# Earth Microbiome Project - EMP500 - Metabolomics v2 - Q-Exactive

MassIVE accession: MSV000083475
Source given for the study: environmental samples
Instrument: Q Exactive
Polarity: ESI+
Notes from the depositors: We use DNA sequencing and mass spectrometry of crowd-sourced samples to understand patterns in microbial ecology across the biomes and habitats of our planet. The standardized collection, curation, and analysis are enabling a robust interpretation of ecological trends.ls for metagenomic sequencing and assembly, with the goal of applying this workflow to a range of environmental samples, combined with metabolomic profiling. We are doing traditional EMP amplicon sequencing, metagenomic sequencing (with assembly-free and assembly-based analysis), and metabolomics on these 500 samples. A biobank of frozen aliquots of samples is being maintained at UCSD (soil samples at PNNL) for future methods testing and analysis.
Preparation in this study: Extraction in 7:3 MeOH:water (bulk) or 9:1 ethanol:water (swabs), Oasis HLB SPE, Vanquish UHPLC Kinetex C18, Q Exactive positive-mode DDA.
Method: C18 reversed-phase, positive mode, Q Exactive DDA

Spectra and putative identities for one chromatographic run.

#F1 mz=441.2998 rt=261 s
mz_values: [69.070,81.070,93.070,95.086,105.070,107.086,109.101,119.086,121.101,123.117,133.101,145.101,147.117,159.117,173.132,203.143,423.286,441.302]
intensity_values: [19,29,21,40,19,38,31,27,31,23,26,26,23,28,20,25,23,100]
ann: ["C5H9+","C6H9+","C7H9+","C7H11+","C8H9+","C8H11+","C8H13+","C9H11+",null,null,null,null,null,null,null,"C14H19O+",null,"precursor"]
Interpretation: The ion is C28H41O4+.

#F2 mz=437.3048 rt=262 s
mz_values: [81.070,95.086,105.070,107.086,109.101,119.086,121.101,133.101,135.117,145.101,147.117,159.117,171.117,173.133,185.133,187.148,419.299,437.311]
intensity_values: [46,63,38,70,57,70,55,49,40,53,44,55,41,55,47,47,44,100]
ann: ["C6H9+","C7H11+","C8H9+","C8H11+","C8H13+","C9H11+",null,null,null,null,null,null,"C13H15+",null,"C14H17+","C14H19+",null,null]
Interpretation: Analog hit: enoxolone | CC1(C(=O)O)CCC2(C)CCC3(C)C(=CC(=O)C4C5(C)CCC(O)C(C)(C)C5CCC43C)C2C1 | [M+H-H2O]+ | delta -16.0313 | -CH4. Ion formula C29H41O3+. The formula is firmer than the structure.

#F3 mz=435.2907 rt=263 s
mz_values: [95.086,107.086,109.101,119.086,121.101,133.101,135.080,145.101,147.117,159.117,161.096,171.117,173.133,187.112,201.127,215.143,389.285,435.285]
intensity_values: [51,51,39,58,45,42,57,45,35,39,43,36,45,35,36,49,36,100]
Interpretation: Unknown.

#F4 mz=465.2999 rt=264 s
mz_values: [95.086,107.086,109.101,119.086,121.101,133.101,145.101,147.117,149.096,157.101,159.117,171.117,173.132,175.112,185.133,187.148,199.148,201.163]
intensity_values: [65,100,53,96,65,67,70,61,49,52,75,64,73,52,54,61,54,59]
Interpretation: No confident match or formula.

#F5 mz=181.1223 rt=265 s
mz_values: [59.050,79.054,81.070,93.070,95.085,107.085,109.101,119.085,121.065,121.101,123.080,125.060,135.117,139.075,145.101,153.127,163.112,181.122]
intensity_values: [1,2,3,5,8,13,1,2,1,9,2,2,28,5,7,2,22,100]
ann: ["C3H7O+","C6H7+","C6H9+","C7H9+ (loss of C4H8O2)","C7H11+ (loss of C4H6O2)","C8H11+ (loss of C3H6O2)","C8H13+ (loss of C3H4O2)","C9H11+ (loss of C2H6O2)","C8H9O+ (loss of C3H8O)",null,null,"C7H9O2+ (loss of C4H8)",null,"C8H11O2+ (loss of C3H6)",null,"C10H17O+ (loss of CO)","C11H15O+ (loss of H2O)","precursor"]
Interpretation: Putatively Dihydroactinidiolide (C11H16O2, [M+H]+): CC1(C)CCCC2(C)OC(=O)C=C12. Belongs to Organoheterocyclic compounds / Benzofurans.

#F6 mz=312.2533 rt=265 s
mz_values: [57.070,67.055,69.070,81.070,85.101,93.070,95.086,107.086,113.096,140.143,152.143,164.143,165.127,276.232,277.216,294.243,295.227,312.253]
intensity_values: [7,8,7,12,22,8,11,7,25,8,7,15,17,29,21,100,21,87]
ann: ["C4H9+","C5H7+","C5H9+","C6H9+","C6H13+","C7H9+","C7H11+","C8H11+","C7H13O+","C9H18N+","C10H18N+","C11H18N+","C11H17O+","C18H30NO+ (loss of 2 H2O)","C18H29O2+ (loss of H2O + NH3)","C18H32NO2+ (loss of H2O)","C18H31O3+ (loss of NH3)","precursor"]
Interpretation: The ion is C18H34NO3+.

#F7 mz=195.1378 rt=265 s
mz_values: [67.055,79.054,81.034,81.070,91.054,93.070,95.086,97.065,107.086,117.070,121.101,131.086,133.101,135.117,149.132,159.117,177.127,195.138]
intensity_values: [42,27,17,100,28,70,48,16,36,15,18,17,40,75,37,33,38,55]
ann: ["C5H7+","C6H7+","C5H5O+","C6H9+","C7H7+","C7H9+","C7H11+","C6H9O+ (loss of C6H10O)","C8H11+ (loss of C4H8O2)","C9H9+ (loss of C3H10O2)",null,null,null,null,"C11H17+ (loss of CH2O2)",null,"C12H17O+ (loss of H2O)","precursor"]
Interpretation: The ion is C12H19O2+.

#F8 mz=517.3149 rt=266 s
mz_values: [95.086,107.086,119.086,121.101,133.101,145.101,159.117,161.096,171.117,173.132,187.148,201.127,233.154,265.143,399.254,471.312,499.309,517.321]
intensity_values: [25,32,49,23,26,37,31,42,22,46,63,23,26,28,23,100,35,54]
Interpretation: Not annotated.

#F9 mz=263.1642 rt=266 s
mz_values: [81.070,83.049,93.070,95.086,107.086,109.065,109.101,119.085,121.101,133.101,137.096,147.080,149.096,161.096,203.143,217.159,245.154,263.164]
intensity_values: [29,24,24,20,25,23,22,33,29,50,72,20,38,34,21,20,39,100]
ann: ["C6H9+","C5H7O+","C7H9+","C7H11+","C8H11+","C7H9O+","C8H13+","C9H11+",null,null,"C9H13O+","C10H11O+","C10H13O+","C11H13O+","C14H19O+ (loss of C2H4O2)","C15H21O+ (loss of CH2O2)","C16H21O2+ (loss of H2O)","precursor"]
Interpretation: The ion is C16H23O3+.

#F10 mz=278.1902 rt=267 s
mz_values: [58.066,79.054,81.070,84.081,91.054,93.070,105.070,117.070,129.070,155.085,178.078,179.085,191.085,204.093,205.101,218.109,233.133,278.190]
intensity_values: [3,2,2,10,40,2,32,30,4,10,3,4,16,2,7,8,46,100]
ann: ["C3H8N+ dimethyliminium",null,null,"C5H10N+","C7H7+ benzyl/tropylium",null,"C8H9+","C9H9+","C10H9+","C12H11+",null,"C14H11+ (loss of C6H13N)","C15H11+ (loss of C5H13N)",null,"C16H13+ from *C=C1c2ccccc2CCc2ccccc21","C17H14+•","C18H17+ (loss of C2H7N)","precursor"]
Interpretation: C20H23N, seen as [M+H]+. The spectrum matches Amitriptyline, CN(C)CCC=C1c2ccccc2CCc2ccccc21 (MSI level 2). Class: Benzenoids > Dibenzocycloheptenes.

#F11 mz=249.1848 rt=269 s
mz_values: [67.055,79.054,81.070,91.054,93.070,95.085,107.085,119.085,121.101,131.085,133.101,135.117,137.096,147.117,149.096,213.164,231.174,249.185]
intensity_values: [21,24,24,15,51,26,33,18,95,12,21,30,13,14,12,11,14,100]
ann: ["C5H7+","C6H7+","C6H9+","C7H7+","C7H9+","C7H11+","C8H11+","C9H11+",null,null,null,null,"C9H13O+",null,"C10H13O+","C16H21+ (loss of 2 H2O)","C16H23O+ (loss of H2O)","precursor"]
Interpretation: The ion is C16H25O2+.

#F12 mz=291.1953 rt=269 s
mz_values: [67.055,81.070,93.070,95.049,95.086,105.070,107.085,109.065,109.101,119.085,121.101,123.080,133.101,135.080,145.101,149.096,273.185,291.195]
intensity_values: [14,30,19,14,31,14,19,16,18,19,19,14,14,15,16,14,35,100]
ann: ["C5H7+","C6H9+","C7H9+","C6H7O+","C7H11+","C8H9+","C8H11+","C7H9O+","C8H13+","C9H11+",null,null,null,null,null,"C10H13O+","C18H25O2+ (loss of H2O)","precursor"]
Interpretation: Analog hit: FA 18:2;O3 | [M+H-2H2O]+ | delta -2.0157 | -H2. That gives C18H27O3+. The link is tentative.

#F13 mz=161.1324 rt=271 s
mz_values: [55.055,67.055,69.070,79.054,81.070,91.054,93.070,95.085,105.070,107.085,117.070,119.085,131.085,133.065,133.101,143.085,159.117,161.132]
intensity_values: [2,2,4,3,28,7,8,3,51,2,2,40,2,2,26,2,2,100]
ann: ["C4H7+","C5H7+ (loss of C7H10)","C5H9+ (loss of C7H8)","C6H7+ (loss of C6H10)","C6H9+ (loss of C6H8)","C7H7+ (loss of C5H10)","C7H9+ (loss of C5H8)","C7H11+ (loss of C5H6)","C8H9+ (loss of C4H8)",null,null,"C9H11+ (loss of C3H6)",null,null,null,null,null,null]
Interpretation: The ion is C12H17+.

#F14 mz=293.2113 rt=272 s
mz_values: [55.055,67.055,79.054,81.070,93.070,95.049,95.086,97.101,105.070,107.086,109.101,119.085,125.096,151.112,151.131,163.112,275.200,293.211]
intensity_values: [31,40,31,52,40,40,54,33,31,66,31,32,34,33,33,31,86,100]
ann: ["C4H7+","C5H7+","C6H7+","C6H9+","C7H9+","C6H7O+","C7H11+","C7H13+","C8H9+","C8H11+","C8H13+","C9H11+","C8H13O+","C10H15O+",null,"C11H15O+","C18H27O2+ (loss of H2O)","precursor"]
Interpretation: The ion is C18H29O3+. Class: Fatty Acyls.

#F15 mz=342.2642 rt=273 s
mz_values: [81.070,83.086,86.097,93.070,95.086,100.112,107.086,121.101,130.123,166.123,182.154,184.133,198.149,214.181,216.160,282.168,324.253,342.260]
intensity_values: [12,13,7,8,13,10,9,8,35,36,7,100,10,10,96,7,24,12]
ann: ["C6H9+","C6H11+","C5H12N+","C7H9+","C7H11+","C6H14N+","C8H11+",null,"C7H16NO+","C10H16NO+","C11H20NO+","C10H18NO2+","C11H20NO2+","C12H24NO2+","C11H22NO3+",null,"C19H34NO3+ (loss of H2O)",null]
Interpretation: The ion is C19H36NO4+.

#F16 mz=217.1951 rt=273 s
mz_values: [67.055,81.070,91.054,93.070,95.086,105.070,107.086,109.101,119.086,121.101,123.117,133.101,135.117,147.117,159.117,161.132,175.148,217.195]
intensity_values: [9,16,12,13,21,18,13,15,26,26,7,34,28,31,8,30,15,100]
ann: ["C5H7+","C6H9+","C7H7+","C7H9+","C7H11+","C8H9+","C8H11+","C8H13+","C9H11+ (loss of C7H14)",null,null,null,null,null,null,null,"C13H19+ (loss of C3H6)","precursor"]
Interpretation: The ion is C16H25+.

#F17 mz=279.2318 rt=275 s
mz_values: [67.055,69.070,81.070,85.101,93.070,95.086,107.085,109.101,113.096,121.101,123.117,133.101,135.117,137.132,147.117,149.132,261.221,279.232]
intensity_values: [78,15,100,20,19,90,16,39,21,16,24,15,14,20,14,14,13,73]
ann: ["C5H7+","C5H9+","C6H9+","C6H13+","C7H9+","C7H11+","C8H11+","C8H13+","C7H13O+",null,null,null,null,"C10H17+",null,"C11H17+","C18H29O+ (loss of H2O)","precursor"]
Interpretation: The ion is C18H31O2+. Class: Fatty Acyls.

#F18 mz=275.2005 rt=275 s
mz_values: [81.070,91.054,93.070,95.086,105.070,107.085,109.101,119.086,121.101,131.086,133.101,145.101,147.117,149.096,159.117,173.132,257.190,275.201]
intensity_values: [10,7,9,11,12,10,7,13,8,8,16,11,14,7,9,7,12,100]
ann: ["C6H9+","C7H7+","C7H9+","C7H11+","C8H9+","C8H11+","C8H13+","C9H11+",null,null,null,null,null,"C10H13O+",null,null,"C18H25O+ (loss of H2O)","precursor"]
Interpretation: The ion is C18H27O2+. Class: Fatty Acyls.

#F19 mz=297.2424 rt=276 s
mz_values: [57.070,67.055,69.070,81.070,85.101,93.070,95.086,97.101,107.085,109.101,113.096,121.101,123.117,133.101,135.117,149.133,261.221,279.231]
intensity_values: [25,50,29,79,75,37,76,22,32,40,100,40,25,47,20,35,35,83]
ann: ["C4H9+","C5H7+","C5H9+","C6H9+","C6H13+","C7H9+","C7H11+","C7H13+","C8H11+","C8H13+","C7H13O+",null,null,null,null,"C11H17+","C18H29O+ (loss of 2 H2O)","C18H31O2+ (loss of H2O)"]
Interpretation: The ion is C18H33O3+.

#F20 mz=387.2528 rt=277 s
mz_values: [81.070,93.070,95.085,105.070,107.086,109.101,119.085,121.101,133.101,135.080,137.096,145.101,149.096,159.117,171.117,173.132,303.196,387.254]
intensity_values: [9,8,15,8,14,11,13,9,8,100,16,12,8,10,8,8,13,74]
ann: ["C6H9+","C7H9+","C7H11+","C8H9+","C8H11+","C8H13+","C9H11+",null,null,null,"C9H13O+",null,"C10H13O+",null,"C13H15+",null,"C19H27O3+ (loss of C5H8O)","precursor"]
Interpretation: Ion C24H35O4+, likely [M+H]+ of C24H34O4; structure open.
Possible structures for C24H34O4 [M+H]+ (probability): Medroxyprogesterone acetate, CC(=O)OC1(C(C)=O)CCC2C3CC(C)C4=CC(=O)CCC4(C)C3CCC21C (0.08); CC(=O)OC1=CC2=C(C)CC3C(CCC4(C)C3CCC(=O)C4(C)O)C2(C)CC1 (0.05); CC(=O)OCC1CC(=O)C=C2CCC3C4CCC(C(C)=O)C4(C)CCC3C21C (0.04); CC(=O)OC1CC(=O)C=C2C(C)CC3C4CCC(C(C)=O)C4(C)CCC3C21C (0.03); other (0.80)
